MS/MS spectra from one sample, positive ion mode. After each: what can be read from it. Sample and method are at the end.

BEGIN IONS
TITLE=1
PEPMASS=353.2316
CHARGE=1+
95.0853 24
105.0688 27 C8H9+
107.0843 50 C8H11+
109.1015 26 C8H13+
119.0843 34 C9H11+
121.1003 54 C9H13+
133.1007 65 C10H13+
135.1161 71 C10H15+
145.1016 68 C11H13+
147.1162 68 C11H15+
148.1175 16
149.0968 20
149.1310 44 C11H17+
151.1136 15
159.1155 59 C12H15+
161.1303 68
173.1323 100 C13H17+
174.1363 14
179.1053 17
187.1464 38
189.1255 16
193.1216 23 C12H17O2+
197.1353 20
199.1482 15
215.1407 17
219.1365 17 C14H19O2+
243.2109 80 C18H27+
244.2105 20
253.1950 44 C19H25+
261.2210 41 C18H29O+ (C2H4O4 lost)
271.2048 61 C19H27O+ (CH6O4 lost)
277.2141 16
289.2149 83 C19H29O2+ (CH2O2 + H2O lost)
290.2168 33
299.2004 22 C20H27O2+ (3 H2O lost)
307.2263 32 C19H31O3+ (CH2O2 lost)
END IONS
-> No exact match. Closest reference: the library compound, C=CC1(C)CC(O)C2(CCC3C(C)(C(=O)O)CCCC3(C)C2=O)C1 ([M+H]+ 335.2217), shifted by +18.0106 (+H2O). (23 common, 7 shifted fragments) Ion formula C20H33O5+. The formula is firmer than the structure. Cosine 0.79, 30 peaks. RT 4.1 min.

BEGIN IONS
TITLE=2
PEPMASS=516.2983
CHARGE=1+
107.0845 7
126.0182 11 C5H4NO3+
131.0839 6
135.0809 9
145.1040 12 C8H17S+
147.1205 7 C8H19S+
149.1274 10
159.1130 6
171.1168 7 C13H15+
199.1487 18
201.1648 13
208.0635 100 C7H14NO4S+
209.0666 6
209.1302 7
210.0826 6
213.1636 18 C16H21+
219.1045 6
227.1452 6 C13H23OS+
227.1806 7
229.0751 7
229.1984 7
231.1696 6
241.1924 10
254.2100 12
257.1871 10
263.1778 10 C20H23+
275.1693 6
276.2014 6
299.1625 11
337.2526 49 C24H33O+
338.2600 14 C24H34O+•
462.2658 30 C26H40NO4S+ (3 H2O lost)
463.2679 9
496.2565 6
513.3182 8
514.3347 7
END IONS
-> [M+H]+ of C26H45NO7S. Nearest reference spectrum Taurocholic acid, CC(CCC(=O)NCCS(=O)(=O)O)C1CCC2C3C(O)CC4CC(O)CCC4(C)C3CC(O)C12C; the fit is partial, so an isomer is as likely. The isomer CC(CCC(=O)NCCS(=O)(=O)O)C1C(O)CC2C3C(O)CC4CC(O)CCC4(C)C3CCC21C fits about as well. Compound class: Lipids and lipid-like molecules > Steroids and steroid derivatives. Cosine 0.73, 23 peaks. RT 4.2 min.

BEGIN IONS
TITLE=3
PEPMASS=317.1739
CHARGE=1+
105.0720 3
129.0701 5 C10H9+
131.0873 3
143.0855 6 C11H11+
145.0613 8
146.0654 2
147.0808 12 C10H11O+
157.0630 9
163.1133 2
171.0789 21 C12H11O+
172.0828 3
175.0764 2
189.0906 100 C12H13O2+
190.0952 12
195.1159 2
201.0914 17 C13H13O2+
202.1056 3
209.1302 3
215.1068 9 C14H15O2+
216.1070 3
227.1430 9 C16H19O+ (C3H6O3 lost)
253.1557 5
271.1663 3
315.1904 3
317.1752 9 precursor
END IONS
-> C19H25O4+; most likely C19H24O4 as [M+H]+. No structure assigned. Likely class: Prenol lipids. (p = 0.98). RT 4.4 min.

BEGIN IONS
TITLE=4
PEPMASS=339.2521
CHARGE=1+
95.0839 14
99.0772 19
105.0692 22 C8H9+
107.0868 16
119.0854 27 C9H11+
121.1018 34
131.0864 11
133.0993 44
135.1168 38 C10H15+
145.1000 33 C11H13+
147.1171 100 C11H15+
148.1209 15
149.1327 47 C11H17+
151.1117 12 C10H15O+
159.1160 21 C12H15+
161.1325 50 C12H17+
163.1481 20 C12H19+
173.1318 11 C13H17+
175.1485 100 C13H19+
176.1480 20
177.1642 94
179.1067 20 C11H15O2+
187.1474 32
189.1647 25
191.1807 13
193.1217 68 C12H17O2+
193.1570 11 C13H21O+
201.1637 20
221.1551 69
222.1593 11
231.2088 11 C17H27+
257.2255 29 C19H29+ (CH6O4 lost)
275.2379 59
276.2403 17
285.2201 11 C20H29O+ (3 H2O lost)
303.2353 10
END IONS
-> C20H35O4+; most likely C20H34O4 as [M+H]+. No structure assigned. Likely class: Prenol lipids. (p = 0.97). RT 4.4 min.

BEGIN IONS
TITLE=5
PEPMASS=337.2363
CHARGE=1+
95.0866 29
105.0704 23 C8H9+
107.0849 21 C8H11+
109.1007 26 C8H13+
119.0849 26 C9H11+
121.1007 53 C9H13+
123.1172 36 C9H15+
131.0827 19
133.1012 47 C10H13+
135.1172 67 C10H15+
145.1022 23
147.1160 100 C11H15+
149.1323 85 C11H17+
159.1186 18
161.1314 64 C12H17+
163.1113 25 C11H15O+
163.1481 19 C12H19+
173.1324 25 C13H17+
175.1120 21 C12H15O+
175.1471 95 C13H19+
176.1522 18
177.1276 23 C12H17O+
177.1636 24
189.1237 19
189.1627 20 C14H21+
193.1228 40
199.1441 19
221.1548 40
227.1812 17
245.2272 21
273.2180 56
275.2018 23
275.2357 29 C19H31O+ (CH2O3 lost)
283.2023 19
291.2297 80 C19H31O2+ (CH2O2 lost)
301.2164 35 C20H29O2+ (2 H2O lost)
END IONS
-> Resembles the [M+H-H2O]+ spectrum of a known compound (CC(=CCO)CCC1C(C)(O)CCC2C(C)(C(=O)O)CCCC12C, m/z 321.2424); the precursor differs by +O. 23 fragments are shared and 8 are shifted. Ion formula C20H33O4+. The link is tentative. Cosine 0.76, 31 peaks. RT 4.5 min.

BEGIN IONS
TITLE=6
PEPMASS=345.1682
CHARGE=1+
143.0871 4
145.0626 6
155.0859 7 C12H11+
157.1007 9 C12H13+
159.0801 3
169.0999 2
171.0779 3
177.0529 14
177.0902 3
197.0956 4 C14H13O+
201.0891 2
203.0704 3
203.1026 5
211.1467 2
215.1064 2
217.0851 100 C13H13O3+
218.0888 16
229.0841 10 C14H13O3+
235.1480 5 C18H19+
243.1026 21
244.1050 4
253.1571 11 C18H21O+ (C2H4O4 lost)
254.1626 3
281.1551 4
299.1622 7 C19H23O3+ (CH2O2 lost)
313.1780 5
331.1897 3
345.1679 9 precursor
END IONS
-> C20H25O5+; most likely C20H24O5 as [M+H]+. No structure assigned. Likely class: Prenol lipids. (p = 0.97). RT 4.5 min.
Ranked candidates for C20H24O5 [M+H]+: CC(C(=O)O)c1ccc2c(c1)C(=O)CC1C(C)(C(=O)O)CCCC21C (in silico) 0.19; CC1(C(=O)O)CCCC2(C)C3=C(CCC12)C(=O)C1=C(CC3)C(=O)OC1 0.05; other 0.76

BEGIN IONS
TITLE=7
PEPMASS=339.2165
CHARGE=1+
95.0858 16 C7H11+
105.0704 8 C8H9+
107.0844 5 C8H11+
109.1014 10 C8H13+
119.0858 7 C9H11+
121.1002 28 C9H13+
125.0951 5 C8H13O+
133.1024 7
135.1160 6 C10H15+
139.0771 6
145.1014 24 C11H13+
147.1157 30 C11H15+
148.1166 5
149.1309 7
151.1114 7 C10H15O+
157.1024 5
159.1174 14
161.1315 9 C12H17+
163.1123 25
173.1324 22 C13H17+
174.1354 8
175.1096 7
179.1054 9 C11H15O2+
187.1437 8
191.1064 8 C12H15O2+
193.1222 13 C12H17O2+
199.1472 6
205.1210 7 C13H17O2+
219.1381 10 C14H19O2+
229.1942 97 C17H25+
230.1982 9
239.1771 10
257.1893 100 C18H25O+ (CH6O4 lost)
258.1914 23
275.1991 70 C18H27O2+ (CH2O2 + H2O lost)
276.2060 15 C18H28O2+•
END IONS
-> C19H31O5+; most likely C19H30O5 as [M+H]+. No structure assigned. (p = 0.98). RT 4.6 min.

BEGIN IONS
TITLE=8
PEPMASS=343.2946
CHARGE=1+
105.0602 9
118.0709 8
121.0994 15
125.0643 12
131.0867 15
133.1015 14 C10H13+
141.0900 7 C8H13O2+
145.0684 7
147.0838 12
147.1127 6 C6H15N2O2+
151.1166 7
157.0010 6
159.1178 6
169.1193 6
173.1346 6
175.1067 7 C7H15N2O3+
177.0983 7
177.1359 6
183.1712 12
188.0791 7
190.9733 7
193.0956 6
197.1258 8
201.1402 7
209.1117 8
212.9488 7
231.1223 7
239.1852 8
240.2301 100 C15H30NO+
241.2293 27
247.0498 6
257.1580 11
286.1974 6
298.1806 6
298.2235 6
324.0327 7
END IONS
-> Ion formula C19H39N2O3+; adduct and structure open. Likely class: Carboxylic acids and derivatives. (p = 0.90). RT 4.8 min.

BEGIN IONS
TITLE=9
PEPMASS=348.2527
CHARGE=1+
105.0691 42 C8H9+
107.0850 64 C8H11+
109.1011 43 C8H13+
119.0848 49 C9H11+
121.1015 91 C9H13+
133.0997 47 C10H13+
135.1160 51 C10H15+
136.1207 15
145.1045 16
147.1165 39 C11H15+
149.1322 100 C11H17+
157.1040 12
159.1143 40
161.1315 60 C12H17+
162.1388 15 C12H18+•
163.1451 33
172.0954 41 C8H14NO3+
173.1303 55
175.1457 63
176.1476 12
177.1273 30 C12H17O+
185.1326 14 C14H17+
187.1471 20 C14H19+
189.1614 17
191.1411 67
199.1453 15
201.0901 18
203.1341 16
217.1601 26
231.1754 12
231.2098 21 C17H27+
255.2066 28
273.2220 55
274.2200 18
329.1721 31
348.2525 16 precursor
END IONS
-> Ion formula C21H34NO3+; adduct and structure open. (p = 1.00). RT 4.9 min.

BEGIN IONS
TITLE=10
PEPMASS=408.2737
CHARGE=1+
109.0995 21
119.0852 15 C9H11+
121.1016 35 C9H13+
135.1153 34
137.1316 15 C10H17+
140.1101 13
145.1048 14
147.1183 39
149.1309 33
159.1150 22
161.1338 24
163.1488 19
173.1322 24 C13H17+
175.1486 65
177.1275 42 C12H17O+
177.1651 17
186.1142 49
187.1464 26 C14H19+
191.1028 15
191.1426 69 C13H19O+
193.1214 27 C12H17O2+
199.1508 27
203.1413 28 C14H19O+
214.1428 20 C11H20NO3+
217.1559 17
228.1591 47 C12H22NO3+
255.2098 68 C19H27+
256.2170 21 C19H28+•
273.2242 63
274.2195 15
280.1883 43 C16H26NO3+
283.2044 34 C20H27O+
291.2310 27 C19H31O2+
301.2184 56
362.2679 100 C22H36NO3+ (CH2O2 lost)
363.2794 14
END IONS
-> C23H38NO5+; most likely C23H37NO5 as [M+H]+. No structure assigned. (p = 0.96). RT 5.1 min.
Ranked candidates for C23H37NO5 [M+H]+: C=C1CCC2C(C)(C(=O)O)CCCC2(C)C1CCC(C)CC(=O)NC(C)C(=O)O (in silico) 0.09; C=C1CCC2C(C)(C(=O)NC(C)C(=O)O)CCCC2(C)C1CCC(C)CC(=O)O (in silico) 0.03; other 0.88

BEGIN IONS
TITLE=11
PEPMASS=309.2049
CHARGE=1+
95.0825 5
105.0695 14 C8H9+
107.0491 15 C7H7O+
107.0864 5
109.0281 15 C6H5O2+
111.0458 6
119.0878 10
123.0436 7 C7H7O2+
125.0955 9 C8H13O+
129.0680 6
131.0843 9 C10H11+
133.1010 17 C10H13+
139.0781 6
147.0798 11 C10H11O+
147.1165 12 C11H15+
149.0948 5 C10H13O+
149.1340 7
151.0753 10 C9H11O2+
151.1129 11
157.1004 5 C12H13+
161.0944 13
165.0896 15 C10H13O2+
171.1186 8
175.1080 20
177.1263 11 C12H17O+
179.1073 7
189.1245 8
191.1080 5
193.1234 9
217.1954 7 C16H25+ (C2H4O4 lost)
221.1146 6
245.1889 100 C17H25O+ (CH2O2 + H2O lost)
246.1925 15
263.1989 5 C17H27O2+ (CH2O2 lost)
273.1847 6 C18H25O2+ (2 H2O lost)
291.1921 12
END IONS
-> Ion formula C18H29O4+; adduct and structure open. (p = 1.00). RT 5.5 min.

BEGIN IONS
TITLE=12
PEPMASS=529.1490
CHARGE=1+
341.1172 6 C23H17O3+
395.0888 18 C25H15O5+
396.0918 8
397.1039 18 C25H17O5+
413.0623 11 C24H13O7+
413.0999 51 C25H17O6+
414.1169 8
415.1198 16
421.1038 11 C27H17O5+
423.1201 8 C27H19O5+
427.1141 11 C26H19O6+
429.1060 7
433.1073 20 C28H17O5+ (C2H8O4 lost)
437.0960 11
439.1155 24 C27H19O6+ (C3H6O3 lost)
441.0937 20 C26H17O7+ (C4H8O2 lost)
449.1019 23 C28H17O6+ (C2H8O3 lost)
450.1037 19
451.1142 17 C28H19O6+ (C2H6O3 lost)
452.1208 8
455.1053 14
457.1271 66 C27H21O7+ (C3H4O2 lost)
458.1310 27
467.1075 29
468.1219 9
469.1310 23
484.1418 6
485.1204 95 C28H21O8+ (C2H4O lost)
486.1295 28 C28H22O8+•
487.1308 11
488.1423 7
493.1299 9
511.1417 47
512.1364 15
527.3446 7
529.1506 100 precursor
END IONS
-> C30H25O9+; most likely C30H24O9 as [M+H]+. No structure assigned. (p = 0.91). RT 5.5 min.
Ranked candidates: Chrysoaphin-sl-1, CC1OC(C)C2OC3=CC(=O)c4c(O)c5c6c7c8c9c(c(O)c1c2c9c3c47)C(=O)CC8(O)OC6C(C)OC5C as [M+H]+ 0.26; xanthoaphin, CC1OC(C)C2OC3(O)CC(=O)c4c(O)c5c6c7c8c9c(c(O)c1c2c9c3c47)C(=O)CC8(O)OC6C(C)OC5C as [M+H-H2O]+ 0.12; other 0.62

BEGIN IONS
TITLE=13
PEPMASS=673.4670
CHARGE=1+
121.1017 4
123.1171 3
135.1155 12 C10H15+
139.1137 2
147.1180 5
149.1321 10 C11H17+
157.1221 5 C9H17O2+
161.1313 6 C12H17+
165.1273 4 C11H17O+
177.1590 2
181.1213 3
183.1389 2
184.0705 4
191.1063 5 C12H15O2+
195.1354 7
207.1381 2
209.1544 6
221.1545 5
235.1701 2
245.2280 3
255.2072 7
273.2195 31 C19H29O+
274.2223 9
283.2036 5 C20H27O+
291.2308 100 C19H31O2+
292.2348 19
301.2152 88 C20H29O2+
302.2199 12
303.2232 3
319.2251 27 C20H31O3+
320.2279 5
331.1850 2
333.2004 2
337.2353 31 C20H33O4+
338.2366 7
363.2137 10 C21H31O5+
END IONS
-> Ion formula C40H65O8+; adduct and structure open. (p = 0.99). RT 5.5 min.
Ranked candidates for C20H32O4 [2M+H]+: Dihydroagathic acid, C=C1CCC2C(C)(C(=O)O)CCCC2(C)C1CCC(C)CC(=O)O 0.30; other 0.70

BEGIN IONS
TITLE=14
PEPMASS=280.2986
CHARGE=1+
95.0855 7 C7H11+
97.1025 2
109.1005 5 C8H13+
111.1146 1
112.1116 5 C7H14N+
123.1149 1
126.1229 1
156.1740 12 C10H22N+
157.1773 1
170.1905 3 C11H24N+
196.2043 1 C13H26N+ (C6H12 lost)
280.2984 100 precursor
END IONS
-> Ion formula C19H38N+; adduct and structure open. (p = 0.98). RT 5.7 min.

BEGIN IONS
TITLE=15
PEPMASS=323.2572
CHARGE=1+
95.0854 24 C7H11+
105.0706 4
107.0853 21 C8H11+
109.1008 24 C8H13+
119.0839 8
121.1006 26 C9H13+
123.1154 11
133.1001 12 C10H13+
135.1160 67 C10H15+
136.1198 11
137.1314 9 C10H17+
139.1106 8 C9H15O+
147.1163 15 C11H15+
149.1319 100 C11H17+
150.1354 10
151.1467 8 C11H19+
161.1326 8 C12H17+
163.1472 30 C12H19+
164.1516 4
175.1470 10 C13H19+
177.1631 24 C13H21+
181.1216 7 C11H17O2+
189.1630 12 C14H21+
191.1426 5
191.1784 13 C14H23+
195.1370 4
195.1734 6 C13H23O+
201.1616 4
203.1782 9 C15H23+
207.1731 5
221.1896 6 C15H25O+
259.2394 10
277.2508 68 C19H33O+ (CH2O2 lost)
278.2545 13
287.2353 13 C20H31O+ (2 H2O lost)
305.2449 10 C20H33O2+ (H2O lost)
END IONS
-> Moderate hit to Imbricatolic Acid, C=C1CCC2C(C)(C(=O)O)CCCC2(C)C1CCC(C)CCO; C20H34O3 as [M+H]+. The formula is firmer than the structure. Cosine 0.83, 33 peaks. RT 5.7 min.

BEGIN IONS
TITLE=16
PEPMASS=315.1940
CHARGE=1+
129.0708 3
131.0871 3
145.0637 4 C10H9O+
147.0788 5
147.1178 2
157.0641 5 C11H9O+
171.0784 10
171.1156 3 C13H15+
173.0917 2
187.1108 100 C13H15O+
188.1140 8
199.1116 18 C14H15O+
201.1228 4
209.1300 5
213.1261 16 C15H17O+
227.1398 6
251.1783 2 C19H23+ (CH2O2 + H2O lost)
269.1877 4 C19H25O+ (CH2O2 lost)
273.1460 2
315.1899 13
END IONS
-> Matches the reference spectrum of 1,4a-dimethyl-9-oxo-7-propan-2-yl-3,4,10,10a-tetrahydro-2H-phenanthrene-1-carboxylic acid. Formula C20H26O3, ion [M+H]+, structure CC(C)c1ccc2c(c1)C(=O)CC1C(C)(C(=O)O)CCCC21C. Class: Prenol lipids. RT 5.8 min.

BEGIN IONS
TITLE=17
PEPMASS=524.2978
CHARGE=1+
121.0989 5
135.1157 5 C10H15+
149.1312 5 C11H17+
151.1084 4
151.1481 4 C11H19+
165.1623 4
167.0693 4
177.1626 3
184.0708 3
226.0803 4
247.2381 3
256.1730 3
265.2498 8
306.2823 8
327.2230 3
332.1634 3
339.2888 100 C21H39O3+
340.2914 17
341.3005 3
352.2779 5
395.0913 3
409.1859 4
423.0859 10
427.0816 4
439.0751 4
441.0927 9
447.0837 3
465.0926 12
466.1028 3
467.1181 5
471.1055 3
481.0907 6
483.1064 17
484.0995 4
485.1196 7
509.1266 20
END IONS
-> Ion formula C24H47NO9P+; adduct and structure open. Likely class: Glycerophospholipids. (p = 0.99). RT 5.9 min.

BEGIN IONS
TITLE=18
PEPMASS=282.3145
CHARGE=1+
97.0999 2 C7H13+
107.0844 1
110.1056 1
111.1158 2 C8H15+
114.1054 1
114.1282 6 C7H16N+
119.0866 1
121.0291 2
125.0890 1
128.1428 2 C8H18N+
133.1013 1
135.1147 1
137.1337 1
145.0511 1
147.1187 1
156.1740 13 C10H22N+
157.0481 1
157.1773 1
161.1304 1
170.1868 2
171.1957 1
175.1481 1
182.1068 1
187.1498 1
190.9603 1
191.0619 1
202.1051 2
221.1322 1
222.1415 1
227.0769 1
235.1130 1
262.1902 1
263.1080 1
263.1969 1
264.2028 1
282.3138 100 precursor
END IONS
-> Ion formula C19H40N+; adduct and structure open. (p = 0.94). RT 5.9 min.

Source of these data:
Source: Trachymyrmex septentrionalis fungus garden with fungus
MS platform: maXis
Method: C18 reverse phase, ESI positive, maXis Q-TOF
Extract: dichloromethane-methanol 2:1
Strain: JKS1884
Material: fungus garden
Data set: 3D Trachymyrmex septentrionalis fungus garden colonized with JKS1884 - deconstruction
